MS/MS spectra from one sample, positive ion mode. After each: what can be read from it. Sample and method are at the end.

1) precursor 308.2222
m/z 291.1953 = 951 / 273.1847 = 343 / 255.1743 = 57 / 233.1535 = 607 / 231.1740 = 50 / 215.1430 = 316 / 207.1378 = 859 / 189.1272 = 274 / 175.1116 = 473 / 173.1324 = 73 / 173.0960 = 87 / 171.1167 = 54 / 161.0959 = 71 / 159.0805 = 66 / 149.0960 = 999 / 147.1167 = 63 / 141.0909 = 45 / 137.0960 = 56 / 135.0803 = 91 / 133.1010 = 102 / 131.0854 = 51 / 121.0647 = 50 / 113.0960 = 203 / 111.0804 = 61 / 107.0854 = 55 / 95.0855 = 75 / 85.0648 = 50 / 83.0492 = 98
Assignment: Composition C18H30NO3+; not identified further. It comes off at 9.2 min.
Annotated peaks: m/z 291.1953 C18H27O3+ (NH3 lost) | m/z 273.1847 C18H25O2+ (H2O + NH3 lost) | m/z 255.1743 C18H23O+ (2 H2O + NH3 lost) | m/z 233.1535 C15H21O2+ (C3H9NO lost) | m/z 231.1740 C16H23O+ (C2H7NO2 lost) | m/z 215.1430 C15H19O+ (C3H11NO2 lost) | m/z 207.1378 C13H19O2+ | m/z 189.1272 C13H17O+ | m/z 175.1116 C12H15O+ | m/z 173.1324 C13H17+ | m/z 161.0959 C11H13O+ | m/z 159.0805 C11H11O+ | m/z 149.0960 C10H13O+ | m/z 147.1167 C11H15+ | m/z 141.0909 C8H13O2+ | m/z 137.0960 C9H13O+ | m/z 135.0803 C9H11O+ | m/z 131.0854 C10H11+ | m/z 121.0647 C8H9O+ | m/z 113.0960 C7H13O+ | m/z 111.0804 C7H11O+ | m/z 107.0854 C8H11+ | m/z 95.0855 C7H11+ | m/z 85.0648 C5H9O+ | m/z 83.0492 C5H7O+

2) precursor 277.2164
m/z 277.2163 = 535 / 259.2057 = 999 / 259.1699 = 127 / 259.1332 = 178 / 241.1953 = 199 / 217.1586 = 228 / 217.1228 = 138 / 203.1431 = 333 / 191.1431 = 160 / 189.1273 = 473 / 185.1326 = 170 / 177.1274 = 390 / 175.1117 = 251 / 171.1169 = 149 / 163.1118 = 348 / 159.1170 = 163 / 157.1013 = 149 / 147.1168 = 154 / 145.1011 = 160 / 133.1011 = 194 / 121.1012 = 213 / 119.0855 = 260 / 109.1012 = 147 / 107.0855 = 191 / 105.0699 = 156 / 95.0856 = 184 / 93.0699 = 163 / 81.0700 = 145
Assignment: Composition C18H29O2+; not identified further. It comes off at 9.3 min.
Annotated peaks: m/z 277.2163 C18H29O2+ (precursor) | m/z 259.2057 C18H27O+ (H2O lost) | m/z 241.1953 C18H25+ (2 H2O lost) | m/z 217.1586 C15H21O+ (C3H8O lost) | m/z 203.1431 C14H19O+ (C4H10O lost) | m/z 191.1431 C13H19O+ (C5H10O lost) | m/z 189.1273 C13H17O+ (C5H12O lost) | m/z 177.1274 C12H17O+ | m/z 175.1117 C12H15O+ | m/z 163.1118 C11H15O+ | m/z 159.1170 C12H15+ | m/z 147.1168 C11H15+ | m/z 145.1011 C11H13+ | m/z 119.0855 C9H11+ | m/z 109.1012 C8H13+ | m/z 107.0855 C8H11+ | m/z 105.0699 C8H9+ | m/z 95.0856 C7H11+ | m/z 93.0699 C7H9+ | m/z 81.0700 C6H9+

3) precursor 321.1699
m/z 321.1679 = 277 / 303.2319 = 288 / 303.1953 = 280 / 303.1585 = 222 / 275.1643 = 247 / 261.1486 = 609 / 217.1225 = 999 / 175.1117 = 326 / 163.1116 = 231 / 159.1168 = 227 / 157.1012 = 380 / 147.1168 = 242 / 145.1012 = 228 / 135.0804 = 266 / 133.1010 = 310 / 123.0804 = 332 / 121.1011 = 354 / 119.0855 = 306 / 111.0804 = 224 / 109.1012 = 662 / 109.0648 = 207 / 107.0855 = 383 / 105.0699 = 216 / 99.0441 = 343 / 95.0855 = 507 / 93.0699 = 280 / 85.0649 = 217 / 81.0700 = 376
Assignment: Composition C18H25O5+; not identified further. It comes off at 9.3 min.
Annotated peaks: m/z 321.1679 C18H25O5+ (precursor) | m/z 303.1585 C18H23O4+ (H2O lost) | m/z 275.1643 C17H23O3+ (CH2O2 lost) | m/z 261.1486 C16H21O3+ (C2H4O2 lost) | m/z 217.1225 C14H17O2+ | m/z 175.1117 C12H15O+ | m/z 163.1116 C11H15O+ | m/z 159.1168 C12H15+ | m/z 157.1012 C12H13+ | m/z 147.1168 C11H15+ | m/z 145.1012 C11H13+ | m/z 135.0804 C9H11O+ | m/z 123.0804 C8H11O+ | m/z 119.0855 C9H11+ | m/z 111.0804 C7H11O+ | m/z 109.1012 C8H13+ | m/z 109.0648 C7H9O+ | m/z 107.0855 C8H11+ | m/z 105.0699 C8H9+ | m/z 99.0441 C5H7O2+ | m/z 95.0855 C7H11+ | m/z 93.0699 C7H9+ | m/z 85.0649 C5H9O+ | m/z 81.0700 C6H9+

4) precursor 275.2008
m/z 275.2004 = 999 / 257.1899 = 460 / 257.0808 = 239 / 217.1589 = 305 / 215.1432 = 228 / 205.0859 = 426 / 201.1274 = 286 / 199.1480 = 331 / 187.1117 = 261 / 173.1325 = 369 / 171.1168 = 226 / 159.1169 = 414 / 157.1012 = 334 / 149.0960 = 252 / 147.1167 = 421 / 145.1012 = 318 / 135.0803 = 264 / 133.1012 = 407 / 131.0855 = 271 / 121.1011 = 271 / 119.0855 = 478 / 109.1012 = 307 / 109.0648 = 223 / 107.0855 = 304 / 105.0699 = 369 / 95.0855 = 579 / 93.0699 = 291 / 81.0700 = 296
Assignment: Composition C18H27O2+; not identified further. It comes off at 9.3 min.
Annotated peaks: m/z 275.2004 C18H27O2+ (precursor) | m/z 257.1899 C18H25O+ (H2O lost) | m/z 217.1589 C15H21O+ (C3H6O lost) | m/z 215.1432 C15H19O+ (C3H8O lost) | m/z 201.1274 C14H17O+ (C4H10O lost) | m/z 199.1480 C15H19+ (C3H8O2 lost) | m/z 187.1117 C13H15O+ (C5H12O lost) | m/z 173.1325 C13H17+ | m/z 171.1168 C13H15+ | m/z 159.1169 C12H15+ | m/z 157.1012 C12H13+ | m/z 149.0960 C10H13O+ | m/z 147.1167 C11H15+ | m/z 145.1012 C11H13+ | m/z 135.0803 C9H11O+ | m/z 131.0855 C10H11+ | m/z 119.0855 C9H11+ | m/z 109.1012 C8H13+ | m/z 109.0648 C7H9O+ | m/z 107.0855 C8H11+ | m/z 105.0699 C8H9+ | m/z 95.0855 C7H11+ | m/z 93.0699 C7H9+ | m/z 81.0700 C6H9+

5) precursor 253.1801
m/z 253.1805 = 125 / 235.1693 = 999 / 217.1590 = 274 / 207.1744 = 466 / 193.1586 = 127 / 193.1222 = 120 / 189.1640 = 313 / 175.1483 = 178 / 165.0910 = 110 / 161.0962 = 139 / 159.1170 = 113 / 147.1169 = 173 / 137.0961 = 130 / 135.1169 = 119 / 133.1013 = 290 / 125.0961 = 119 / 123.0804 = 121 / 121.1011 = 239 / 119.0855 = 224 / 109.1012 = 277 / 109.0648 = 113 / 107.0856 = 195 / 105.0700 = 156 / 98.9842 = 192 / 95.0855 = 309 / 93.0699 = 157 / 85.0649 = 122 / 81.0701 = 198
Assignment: Likely formula C15H24O3 ([M+H]+, ion C15H25O3+). It comes off at 9.3 min.
Annotated peaks: m/z 253.1805 C15H25O3+ (precursor) | m/z 235.1693 C15H23O2+ (H2O lost) | m/z 217.1590 C15H21O+ (2 H2O lost) | m/z 207.1744 C14H23O+ (CH2O2 lost) | m/z 193.1586 C13H21O+ (C2H4O2 lost) | m/z 193.1222 C12H17O2+ (C3H8O lost) | m/z 189.1640 C14H21+ (CH2O2 + H2O lost) | m/z 175.1483 C13H19+ (C2H6O3 lost) | m/z 165.0910 C10H13O2+ (C5H12O lost) | m/z 159.1170 C12H15+ (C3H10O3 lost) | m/z 147.1169 C11H15+ | m/z 137.0961 C9H13O+ | m/z 135.1169 C10H15+ | m/z 125.0961 C8H13O+ | m/z 123.0804 C8H11O+ | m/z 119.0855 C9H11+ | m/z 109.1012 C8H13+ | m/z 109.0648 C7H9O+ | m/z 107.0856 C8H11+ | m/z 105.0700 C8H9+ | m/z 95.0855 C7H11+ | m/z 93.0699 C7H9+ | m/z 85.0649 C5H9O+ | m/z 81.0701 C6H9+

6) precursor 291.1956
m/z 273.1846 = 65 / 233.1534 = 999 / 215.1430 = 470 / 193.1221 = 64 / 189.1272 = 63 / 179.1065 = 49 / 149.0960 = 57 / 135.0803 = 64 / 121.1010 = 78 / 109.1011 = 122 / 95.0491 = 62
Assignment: Composition C18H27O3+; not identified further. It comes off at 9.3 min.
Annotated peaks: m/z 273.1846 C18H25O2+ (H2O lost) | m/z 233.1534 C15H21O2+ (C3H6O lost) | m/z 215.1430 C15H19O+ (C3H8O2 lost) | m/z 193.1221 C12H17O2+ (C6H10O lost) | m/z 189.1272 C13H17O+ | m/z 179.1065 C11H15O2+ | m/z 149.0960 C10H13O+ | m/z 135.0803 C9H11O+ | m/z 109.1011 C8H13+ | m/z 95.0491 C6H7O+

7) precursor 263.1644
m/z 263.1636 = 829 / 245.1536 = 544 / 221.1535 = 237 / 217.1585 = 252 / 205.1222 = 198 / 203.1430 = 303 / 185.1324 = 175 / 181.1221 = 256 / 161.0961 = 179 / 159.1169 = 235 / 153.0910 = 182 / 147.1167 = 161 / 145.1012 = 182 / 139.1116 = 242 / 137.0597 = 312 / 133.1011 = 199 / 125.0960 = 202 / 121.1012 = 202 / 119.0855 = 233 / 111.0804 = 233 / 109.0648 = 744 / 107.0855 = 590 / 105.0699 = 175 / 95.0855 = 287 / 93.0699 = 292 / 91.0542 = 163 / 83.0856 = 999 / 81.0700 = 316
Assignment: Composition C16H23O3+; not identified further. It comes off at 9.3 min.
Annotated peaks: m/z 263.1636 C16H23O3+ (precursor) | m/z 245.1536 C16H21O2+ (H2O lost) | m/z 221.1535 C14H21O2+ (C2H2O lost) | m/z 217.1585 C15H21O+ (CH2O2 lost) | m/z 205.1222 C13H17O2+ (C3H6O lost) | m/z 203.1430 C14H19O+ (C2H4O2 lost) | m/z 185.1324 C14H17+ (C2H6O3 lost) | m/z 181.1221 C11H17O2+ (C5H6O lost) | m/z 161.0961 C11H13O+ | m/z 159.1169 C12H15+ | m/z 153.0910 C9H13O2+ | m/z 147.1167 C11H15+ | m/z 145.1012 C11H13+ | m/z 139.1116 C9H15O+ | m/z 137.0597 C8H9O2+ | m/z 125.0960 C8H13O+ | m/z 119.0855 C9H11+ | m/z 111.0804 C7H11O+ | m/z 109.0648 C7H9O+ | m/z 107.0855 C8H11+ | m/z 105.0699 C8H9+ | m/z 95.0855 C7H11+ | m/z 93.0699 C7H9+ | m/z 91.0542 C7H7+ | m/z 83.0856 C6H11+ | m/z 81.0700 C6H9+

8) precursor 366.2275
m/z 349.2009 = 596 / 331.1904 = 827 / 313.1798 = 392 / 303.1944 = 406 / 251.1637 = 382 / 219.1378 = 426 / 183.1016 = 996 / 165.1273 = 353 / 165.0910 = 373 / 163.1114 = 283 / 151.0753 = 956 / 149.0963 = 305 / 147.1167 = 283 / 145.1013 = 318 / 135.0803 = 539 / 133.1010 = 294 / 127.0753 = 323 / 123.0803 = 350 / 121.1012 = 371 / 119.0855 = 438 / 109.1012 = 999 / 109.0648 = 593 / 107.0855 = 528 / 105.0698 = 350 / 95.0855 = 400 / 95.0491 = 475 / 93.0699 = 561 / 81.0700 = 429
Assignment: Likely formula C20H28O5 ([M+NH4]+, ion C20H32NO5+). It comes off at 9.4 min.
Annotated peaks: m/z 349.2009 C20H29O5+ (NH3 lost) | m/z 331.1904 C20H27O4+ (H2O + NH3 lost) | m/z 313.1798 C20H25O3+ (2 H2O + NH3 lost) | m/z 303.1944 C19H27O3+ (CH5NO2 lost) | m/z 251.1637 C15H23O3+ | m/z 219.1378 C14H19O2+ | m/z 183.1016 C10H15O3+ | m/z 165.1273 C11H17O+ | m/z 165.0910 C10H13O2+ | m/z 163.1114 C11H15O+ | m/z 151.0753 C9H11O2+ | m/z 149.0963 C10H13O+ | m/z 147.1167 C11H15+ | m/z 145.1013 C11H13+ | m/z 135.0803 C9H11O+ | m/z 127.0753 C7H11O2+ | m/z 123.0803 C8H11O+ | m/z 119.0855 C9H11+ | m/z 109.1012 C8H13+ | m/z 109.0648 C7H9O+ | m/z 107.0855 C8H11+ | m/z 105.0698 C8H9+ | m/z 95.0855 C7H11+ | m/z 95.0491 C6H7O+ | m/z 93.0699 C7H9+ | m/z 81.0700 C6H9+

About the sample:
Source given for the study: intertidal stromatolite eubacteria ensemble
Mass spectrometer: Q Exactive
Setting: stromatolite barrage pool
Material: pool water (dissolved organic matter)
Method: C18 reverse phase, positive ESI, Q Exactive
Site: S8
Extract: methanol (100%)
Dataset: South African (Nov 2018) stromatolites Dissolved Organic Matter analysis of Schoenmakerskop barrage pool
